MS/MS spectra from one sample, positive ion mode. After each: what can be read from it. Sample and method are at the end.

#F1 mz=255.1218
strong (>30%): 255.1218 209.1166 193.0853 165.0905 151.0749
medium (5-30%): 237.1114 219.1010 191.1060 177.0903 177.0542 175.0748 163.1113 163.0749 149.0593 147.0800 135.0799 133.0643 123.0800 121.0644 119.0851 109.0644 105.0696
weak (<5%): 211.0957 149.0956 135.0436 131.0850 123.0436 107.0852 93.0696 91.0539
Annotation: Level 3: related to the [M+H]+ ion of 7,8-dihydroxy-3,5,7-trimethyl-8,8a-dihydro-1H-isochromen-6(7H)-one, CC1=CC2=C(C)C(=O)C(C)(O)C(O)C2CO1, with +CH2O (+30.0106 Da). That gives C13H18O5 ([M+H]+). The scaffold is a hypothesis. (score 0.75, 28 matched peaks). Retention time: 2.2 min.
Fragment ions: 255.1218 = precursor; 237.1114 = C13H17O4+ loss of H2O; 219.1010 = C13H15O3+ loss of 2 H2O; 209.1166 = C12H17O3+ loss of CH2O2; 193.0853 = C11H13O3+ loss of C2H6O2; 191.1060 = C12H15O2+ loss of CH2O2 + H2O; 177.0903 = C11H13O2+ loss of C2H6O3; 175.0748 = C11H11O2+ loss of C2H8O3; 165.0905 = C10H13O2+ loss of C3H6O3; 163.1113 = C11H15O+ loss of C2H4O4; 163.0749 = C10H11O2+ loss of C3H8O3; 151.0749 = C9H11O2+; 149.0956 = C10H13O+; 149.0593 = C9H9O2+; 147.0800 = C10H11O+; 135.0799 = C9H11O+; 133.0643 = C9H9O+; 131.0850 = C10H11+; 123.0800 = C8H11O+; 121.0644 = C8H9O+; 119.0851 = C9H11+; 109.0644 = C7H9O+; 107.0852 = C8H11+; 105.0696 = C8H9+; 93.0696 = C7H9+; 91.0539 = C7H7+

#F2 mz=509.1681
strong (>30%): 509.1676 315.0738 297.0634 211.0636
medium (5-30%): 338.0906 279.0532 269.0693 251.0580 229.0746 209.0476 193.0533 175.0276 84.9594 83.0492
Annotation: No annotation. Retention time: 2.3 min.

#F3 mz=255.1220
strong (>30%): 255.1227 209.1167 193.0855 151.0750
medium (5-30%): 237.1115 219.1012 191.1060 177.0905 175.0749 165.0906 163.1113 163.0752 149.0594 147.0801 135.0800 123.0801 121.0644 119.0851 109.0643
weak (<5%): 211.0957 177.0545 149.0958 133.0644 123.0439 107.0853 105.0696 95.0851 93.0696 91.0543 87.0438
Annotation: C13H19O5+; most likely C13H18O5 as [M+H]+. No structure assigned. Likely class: Azaphilones. Retention time: 2.3 min.
Ranked candidates for C13H18O5 [M+H]+: CC(O)CC1=CC2=CC(=O)C(C)(O)C(O)C2CO1 (in silico) 10%; none of these 90%
Fragment ions: 255.1227 = precursor; 237.1115 = C13H17O4+ loss of H2O; 219.1012 = C13H15O3+ loss of 2 H2O; 211.0957 = C11H15O4+ loss of C2H4O; 209.1167 = C12H17O3+ loss of CH2O2; 193.0855 = C11H13O3+ loss of C2H6O2; 191.1060 = C12H15O2+ loss of CH2O2 + H2O; 177.0905 = C11H13O2+ loss of C2H6O3; 177.0545 = C10H9O3+ loss of C3H10O2; 175.0749 = C11H11O2+ loss of C2H8O3; 165.0906 = C10H13O2+ loss of C3H6O3; 163.1113 = C11H15O+ loss of C2H4O4; 163.0752 = C10H11O2+ loss of C3H8O3; 151.0750 = C9H11O2+; 149.0958 = C10H13O+; 149.0594 = C9H9O2+; 147.0801 = C10H11O+; 135.0800 = C9H11O+; 133.0644 = C9H9O+; 123.0801 = C8H11O+; 123.0439 = C7H7O2+; 121.0644 = C8H9O+; 119.0851 = C9H11+; 109.0643 = C7H9O+; 107.0853 = C8H11+; 105.0696 = C8H9+; 95.0851 = C7H11+; 93.0696 = C7H9+; 91.0543 = C7H7+; 87.0438 = C4H7O2+

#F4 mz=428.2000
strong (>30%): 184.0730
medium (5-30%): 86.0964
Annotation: Unassigned. Retention time: 2.7 min.

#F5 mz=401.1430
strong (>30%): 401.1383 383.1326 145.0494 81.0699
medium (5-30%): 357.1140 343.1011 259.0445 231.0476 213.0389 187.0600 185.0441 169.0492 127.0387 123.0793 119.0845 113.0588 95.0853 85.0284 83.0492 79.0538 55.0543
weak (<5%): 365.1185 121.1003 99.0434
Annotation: No annotation. Retention time: 2.4 min.

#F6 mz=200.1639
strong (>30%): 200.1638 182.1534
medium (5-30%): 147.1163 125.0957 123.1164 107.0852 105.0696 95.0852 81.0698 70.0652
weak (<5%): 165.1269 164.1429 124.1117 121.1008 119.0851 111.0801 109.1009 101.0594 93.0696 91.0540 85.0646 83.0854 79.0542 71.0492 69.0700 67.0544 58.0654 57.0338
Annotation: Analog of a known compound (CCCC(C)CC(CN)CC(=O)O); mass difference +12.0000, +C. So [M+H]+ of C11H21NO2. The link is tentative. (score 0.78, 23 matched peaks). Retention time: 2.5 min.
Fragment ions: 200.1638 = precursor; 182.1534 = C11H20NO+ loss of H2O; 165.1269 = C11H17O+ loss of H2O + NH3; 164.1429 = C11H18N+ loss of 2 H2O; 147.1163 = C11H15+ loss of 2 H2O + NH3; 123.1164 = C9H15+ loss of C2H7NO2; 121.1008 = C9H13+ loss of C2H9NO2; 119.0851 = C9H11+ loss of C2H11NO2; 111.0801 = C7H11O+ loss of C4H11NO; 109.1009 = C8H13+ loss of C3H9NO2; 107.0852 = C8H11+ loss of C3H11NO2; 105.0696 = C8H9+ loss of C3H13NO2; 101.0594 = C5H9O2+ loss of C6H13N; 95.0852 = C7H11+; 93.0696 = C7H9+; 91.0540 = C7H7+; 85.0646 = C5H9O+; 83.0854 = C6H11+; 81.0698 = C6H9+; 79.0542 = C6H7+; 71.0492 = C4H7O+; 69.0700 = C5H9+; 67.0544 = C5H7+; 57.0338 = C3H5O+

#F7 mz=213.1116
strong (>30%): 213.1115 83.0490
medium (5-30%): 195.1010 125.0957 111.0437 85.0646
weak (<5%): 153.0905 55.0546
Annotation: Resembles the [M+H-H2O]+ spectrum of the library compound (CC(=O)CCCCC(=O)CCCCC(=O)O, m/z 211.1329); the precursor differs by +O -CH2. Ion formula C11H17O4+. The link is tentative. Retention time: 2.3 min.
Fragment ions: 213.1115 = precursor; 195.1010 = C11H15O3+ loss of H2O; 153.0905 = C9H13O2+ loss of C2H4O2; 111.0437 = C6H7O2+; 85.0646 = C5H9O+; 83.0490 = C5H7O+; 55.0546 = C4H7+

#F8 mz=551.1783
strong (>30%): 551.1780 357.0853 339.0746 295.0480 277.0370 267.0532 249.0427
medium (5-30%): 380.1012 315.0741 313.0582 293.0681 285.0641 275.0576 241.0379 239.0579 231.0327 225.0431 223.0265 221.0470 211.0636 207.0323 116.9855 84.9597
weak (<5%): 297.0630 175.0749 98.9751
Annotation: Not annotated. Retention time: 2.2 min.

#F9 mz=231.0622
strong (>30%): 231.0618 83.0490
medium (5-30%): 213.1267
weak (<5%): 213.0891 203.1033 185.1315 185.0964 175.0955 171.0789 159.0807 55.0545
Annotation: C11H12NaO4+; most likely C11H12O4 as [M+Na]+. No structure assigned. Likely class: Benzopyrans. Another ion of the same compound would help confirm this. Retention time: 2.4 min.
Fragment ions: 231.0618 = precursor; 83.0490 = C5H7O+; 55.0545 = C4H7+

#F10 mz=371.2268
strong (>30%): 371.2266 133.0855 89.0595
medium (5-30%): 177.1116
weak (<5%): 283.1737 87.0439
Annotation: Composition C16H35O9+; not identified further. Likely class: Organooxygen compounds. Retention time: 2.4 min.
Fragment ions: 371.2266 = precursor; 283.1737 = C12H27O7+ loss of C4H8O2; 89.0595 = C4H9O2+; 87.0439 = C4H7O2+

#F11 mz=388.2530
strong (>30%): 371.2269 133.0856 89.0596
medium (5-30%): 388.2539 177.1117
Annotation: [M+NH4]+ of C16H34O9: Octaethylene glycol, OCCOCCOCCOCCOCCOCCOCCOCCO. Likely class: Organooxygen compounds. Retention time: 2.4 min.
Ranked candidates for C16H34O9 [M+NH4]+: Octaethylene glycol, OCCOCCOCCOCCOCCOCCOCCOCCO 92%; none of these 8%
Fragment ions: 388.2539 = precursor; 371.2269 = C16H35O9+ loss of NH3; 89.0596 = C4H9O2+ (*CCOCCO)

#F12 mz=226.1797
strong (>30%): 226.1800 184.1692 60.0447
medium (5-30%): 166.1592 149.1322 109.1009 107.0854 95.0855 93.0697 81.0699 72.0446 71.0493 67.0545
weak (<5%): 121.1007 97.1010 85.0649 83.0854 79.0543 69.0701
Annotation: Composition C13H24NO2+; not identified further. Retention time: 2.5 min.
Fragment ions: 226.1800 = precursor; 184.1692 = C11H22NO+ loss of C2H2O; 166.1592 = C11H20N+ loss of C2H4O2; 149.1322 = C11H17+ loss of C2H7NO2; 121.1007 = C9H13+; 109.1009 = C8H13+; 107.0854 = C8H11+; 97.1010 = C7H13+; 95.0855 = C7H11+; 93.0697 = C7H9+; 85.0649 = C5H9O+; 83.0854 = C6H11+; 81.0699 = C6H9+; 79.0543 = C6H7+; 72.0446 = C3H6NO+; 71.0493 = C4H7O+; 69.0701 = C5H9+; 67.0545 = C5H7+; 60.0447 = C2H6NO+

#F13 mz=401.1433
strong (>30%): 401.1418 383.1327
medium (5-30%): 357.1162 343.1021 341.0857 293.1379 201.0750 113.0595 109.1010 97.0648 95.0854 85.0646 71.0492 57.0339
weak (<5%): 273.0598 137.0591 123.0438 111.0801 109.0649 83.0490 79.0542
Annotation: Ion formula probably C18H25O10+. Retention time: 2.5 min.
Fragment ions: 401.1418 = precursor; 383.1327 = C18H23O9+ loss of H2O; 343.1021 = C15H19O9+ loss of C3H6O; 341.0857 = C15H17O9+ loss of C3H8O; 293.1379 = C16H21O5+; 273.0598 = C11H13O8+; 201.0750 = C9H13O5+; 137.0591 = C8H9O2+; 123.0438 = C7H7O2+; 113.0595 = C6H9O2+; 111.0801 = C7H11O+; 109.1010 = C8H13+; 109.0649 = C7H9O+; 97.0648 = C6H9O+; 95.0854 = C7H11+; 85.0646 = C5H9O+; 83.0490 = C5H7O+; 79.0542 = C6H7+; 71.0492 = C4H7O+; 57.0339 = C3H5O+

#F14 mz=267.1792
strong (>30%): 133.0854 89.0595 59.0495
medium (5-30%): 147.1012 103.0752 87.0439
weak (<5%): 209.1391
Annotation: C12H27O6+; most likely C12H26O6 as [M+H]+. No structure assigned. Likely class: Organooxygen compounds. Retention time: 2.3 min.
Ranked candidates for C12H26O6 [M+H]+: CC(O)COCCOCCOCCOCC(C)O 8%; CC(CO)OCCOCCOCCOC(C)CO 5%; OCCCOCCOCCOCCOCCCO 5%; CC(CO)OCC(C)OCCOCCOCCO (in silico) 4%; CC(O)COC(C)COCCOCCOCCO (in silico) 3%; none of these 75%
Fragment ions: 147.1012 = C7H15O3+; 103.0752 = C5H11O2+; 89.0595 = C4H9O2+; 87.0439 = C4H7O2+; 59.0495 = C3H7O+

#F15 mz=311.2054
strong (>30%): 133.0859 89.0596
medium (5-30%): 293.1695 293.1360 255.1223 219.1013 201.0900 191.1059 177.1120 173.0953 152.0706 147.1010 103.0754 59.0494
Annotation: C14H31O7+; most likely C14H30O7 as [M+H]+. No structure assigned. Likely class: Organooxygen compounds. Retention time: 2.7 min.
Ranked candidates for C14H30O7 [M+H]+: CC(O)COC(C)COCCOCCOCCOCCO (in silico) 8%; CC(CO)OCC(C)OCCOCCOCCOCCO (in silico) 7%; CC(O)COCCOCCOCCOCCOCC(C)O (in silico) 3%; none of these 82%
Fragment ions: 147.1010 = C7H15O3+; 103.0754 = C5H11O2+; 89.0596 = C4H9O2+; 59.0494 = C3H7O+

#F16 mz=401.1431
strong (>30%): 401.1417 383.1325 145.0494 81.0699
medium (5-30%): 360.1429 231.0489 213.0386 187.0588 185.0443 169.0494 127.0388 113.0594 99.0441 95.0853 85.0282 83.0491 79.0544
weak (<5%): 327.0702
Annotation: Ion formula probably C18H25O10+. Retention time: 2.3 min.
Fragment ions: 401.1417 = precursor; 383.1325 = C18H23O9+ loss of H2O; 327.0702 = C14H15O9+ loss of C4H10O; 231.0489 = C9H11O7+; 213.0386 = C9H9O6+; 187.0588 = C8H11O5+; 185.0443 = C8H9O5+; 169.0494 = C8H9O4+; 145.0494 = C6H9O4+; 127.0388 = C6H7O3+; 113.0594 = C6H9O2+; 99.0441 = C5H7O2+; 95.0853 = C7H11+; 85.0282 = C4H5O2+; 83.0491 = C5H7O+; 81.0699 = C6H9+; 79.0544 = C6H7+

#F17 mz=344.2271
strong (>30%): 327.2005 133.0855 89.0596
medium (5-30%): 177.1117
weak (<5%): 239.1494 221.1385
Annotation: [M+NH4]+ of C14H30O8: heptaethylene glycol, OCCOCCOCCOCCOCCOCCOCCO. Likely class: Organooxygen compounds. Retention time: 2.1 min.
Ranked candidates for C14H30O8 [M+NH4]+: heptaethylene glycol, OCCOCCOCCOCCOCCOCCOCCO 95%; none of these 5%
Fragment ions: 327.2005 = C14H31O8+ loss of NH3; 239.1494 = C10H23O6+ (*OCCOCCOCCOCCOCCO); 89.0596 = C4H9O2+ (*CCOCCO)

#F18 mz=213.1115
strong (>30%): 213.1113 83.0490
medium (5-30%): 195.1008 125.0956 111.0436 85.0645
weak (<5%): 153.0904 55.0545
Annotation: Level 3: related to the [M+H-H2O]+ ion of a known compound, CC(=O)CCCCC(=O)CCCCC(=O)O, with +O -CH2 (+1.9793 Da). Ion formula C11H17O4+. The scaffold is a hypothesis. Retention time: 2.2 min.
Fragment ions: 213.1113 = precursor; 195.1008 = C11H15O3+ loss of H2O; 153.0904 = C9H13O2+ loss of C2H4O2; 111.0436 = C6H7O2+; 85.0645 = C5H9O+; 83.0490 = C5H7O+; 55.0545 = C4H7+

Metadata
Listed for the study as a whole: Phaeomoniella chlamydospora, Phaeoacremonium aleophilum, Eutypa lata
Instrument: Q Exactive
Material: fungal culture extract
Study: Fungal Siderophores
